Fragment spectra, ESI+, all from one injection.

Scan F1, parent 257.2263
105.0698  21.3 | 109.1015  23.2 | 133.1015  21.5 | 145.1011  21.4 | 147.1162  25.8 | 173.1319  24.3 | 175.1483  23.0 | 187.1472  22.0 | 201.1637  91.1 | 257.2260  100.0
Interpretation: The ion is C19H29+. Estimated probability 0.99. RT = 366 s

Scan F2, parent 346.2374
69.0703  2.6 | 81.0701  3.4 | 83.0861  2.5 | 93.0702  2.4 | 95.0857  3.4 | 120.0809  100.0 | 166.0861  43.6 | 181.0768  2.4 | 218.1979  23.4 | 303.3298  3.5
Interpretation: Ion C21H32NO3+, likely [M+H]+ of C21H31NO3; structure open. Class: Carboxylic acids and derivatives. Estimated probability 0.81. RT = 340 s

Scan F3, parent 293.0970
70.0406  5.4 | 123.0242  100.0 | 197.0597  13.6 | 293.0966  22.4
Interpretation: Ion C19H14FO2+, likely [M+H]+ of C19H13FO2; structure open. Class: Benzene and substituted derivatives. Estimated probability 0.99. RT = 349 s.
Possible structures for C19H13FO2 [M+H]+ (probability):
(2-fluorophenyl)-(4-phenoxyphenyl)methanone, O=C(c1ccc(Oc2ccccc2)cc1)c1ccccc1F, p=0.26
(4-fluorophenyl)-(4-phenoxyphenyl)methanone, O=C(c1ccc(F)cc1)c1ccc(Oc2ccccc2)cc1, p=0.08
not listed, p=0.66

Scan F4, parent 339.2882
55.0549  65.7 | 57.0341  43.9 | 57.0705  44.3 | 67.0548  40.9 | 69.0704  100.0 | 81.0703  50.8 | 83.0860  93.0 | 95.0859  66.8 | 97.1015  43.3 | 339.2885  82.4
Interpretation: The ion is C21H39O3+. Estimated probability 1.00. RT = 337 s

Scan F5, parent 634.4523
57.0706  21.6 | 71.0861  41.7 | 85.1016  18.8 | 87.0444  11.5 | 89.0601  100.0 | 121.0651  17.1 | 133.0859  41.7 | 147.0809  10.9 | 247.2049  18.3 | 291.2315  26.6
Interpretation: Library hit: Nonoxynol-9; C33H60O10; [M+NH4]+; CCCCCCCCCc1ccc(OCCOCCOCCOCCOCCOCCOCCOCCOCCO)cc1. RT = 350 s

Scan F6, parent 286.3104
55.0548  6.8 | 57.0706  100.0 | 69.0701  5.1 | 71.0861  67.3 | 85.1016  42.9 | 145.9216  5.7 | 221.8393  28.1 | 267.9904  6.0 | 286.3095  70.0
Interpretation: The ion is C18H40NO+. Estimated probability 1.00. RT = 364 s

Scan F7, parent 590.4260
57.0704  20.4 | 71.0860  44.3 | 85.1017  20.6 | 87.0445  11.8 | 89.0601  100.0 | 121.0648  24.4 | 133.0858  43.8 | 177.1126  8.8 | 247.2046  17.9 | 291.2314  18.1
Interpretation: Ion C31H60NO9+, likely [M+NH4]+ of C31H56O9; structure open. Class: Phenol ethers. Estimated probability 0.97. RT = 350 s.
Possible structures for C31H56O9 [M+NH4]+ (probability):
CCCCCCCCCc1ccc(OCCOCCOCCOCCOCCOCCOCCOCCO)cc1, p=0.42
CCCCCCC(C)(C)c1ccc(OCCOCCOCCOCCOCCOCCOCCOCCO)cc1, p=0.07
CCC(C)CCC(CC)c1ccc(OCCOCCOCCOCCOCCOCCOCCOCCO)cc1, p=0.03
not listed, p=0.48

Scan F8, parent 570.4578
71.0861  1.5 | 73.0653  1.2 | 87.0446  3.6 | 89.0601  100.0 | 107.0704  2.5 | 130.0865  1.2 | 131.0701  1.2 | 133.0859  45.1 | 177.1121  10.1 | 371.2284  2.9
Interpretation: Ion C29H64NO9+, likely [M+NH4]+ of C29H60O9; structure open. Estimated probability 0.96. RT = 360 s.
Possible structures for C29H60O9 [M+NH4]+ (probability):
CCCCCCCCCCCC(C)OCCOCCOCCOCCOCCOCCOCCOCCO, p=0.26
CCCCCCCCCCCCCOCCOCCOCCOCCOCCOCCOCCOCCO, p=0.14
CCCCCCCCCCC(CC)OCCOCCOCCOCCOCCOCCOCCOCCO (in silico), p=0.04
CCCCCCC(CCCCCC)OCCOCCOCCOCCOCCOCCOCCOCCO (in silico), p=0.03
not listed, p=0.53

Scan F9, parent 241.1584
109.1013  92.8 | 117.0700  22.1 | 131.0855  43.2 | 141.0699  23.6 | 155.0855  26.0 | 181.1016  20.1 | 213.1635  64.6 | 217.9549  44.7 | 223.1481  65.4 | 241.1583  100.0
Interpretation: The ion is C17H21O+. Estimated probability 0.99. RT = 339 s

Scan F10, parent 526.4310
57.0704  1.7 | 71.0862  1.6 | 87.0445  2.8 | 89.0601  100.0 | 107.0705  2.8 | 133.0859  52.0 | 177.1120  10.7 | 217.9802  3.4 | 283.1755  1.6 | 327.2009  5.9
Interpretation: Ion C27H60NO8+, likely [M+NH4]+ of C27H56O8; structure open. Estimated probability 0.98. RT = 361 s.
Possible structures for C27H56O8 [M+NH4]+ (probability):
CCCCCCCCCCCCCOCCOCCOCCOCCOCCOCCOCCO, p=0.19
CCCCCCCCCCCC(C)OCCOCCOCCOCCOCCOCCOCCO (in silico), p=0.10
not listed, p=0.71

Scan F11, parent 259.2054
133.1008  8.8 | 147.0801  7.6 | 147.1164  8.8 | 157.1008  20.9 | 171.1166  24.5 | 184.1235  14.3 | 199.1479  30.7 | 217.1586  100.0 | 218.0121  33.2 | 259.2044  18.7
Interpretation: The ion is C18H27O+. Estimated probability 0.94. RT = 357 s

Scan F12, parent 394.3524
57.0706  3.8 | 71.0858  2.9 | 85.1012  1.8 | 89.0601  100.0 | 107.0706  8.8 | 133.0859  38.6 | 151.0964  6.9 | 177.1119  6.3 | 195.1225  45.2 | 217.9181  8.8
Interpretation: Ion C21H48NO5+, likely [M+NH4]+ of C21H44O5; structure open. Estimated probability 0.98. RT = 364 s.
Possible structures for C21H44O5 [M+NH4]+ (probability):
2-[2-[2-(2-tridecoxyethoxy)ethoxy]ethoxy]ethanol, CCCCCCCCCCCCCOCCOCCOCCOCCO, p=0.13
2-[2-[2-(2-tridecan-7-yloxyethoxy)ethoxy]ethoxy]ethanol, CCCCCCC(CCCCCC)OCCOCCOCCOCCO, p=0.06
CCCCCCCCCCCC(C)OCCOCCOCCOCCO (in silico), p=0.04
not listed, p=0.77

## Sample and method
Species: Escherichia coli
MS platform: Q Exactive HF
Preparation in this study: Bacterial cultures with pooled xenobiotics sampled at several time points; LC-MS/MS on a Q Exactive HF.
Time: time point 3
Method: Q Exactive HF
Dataset: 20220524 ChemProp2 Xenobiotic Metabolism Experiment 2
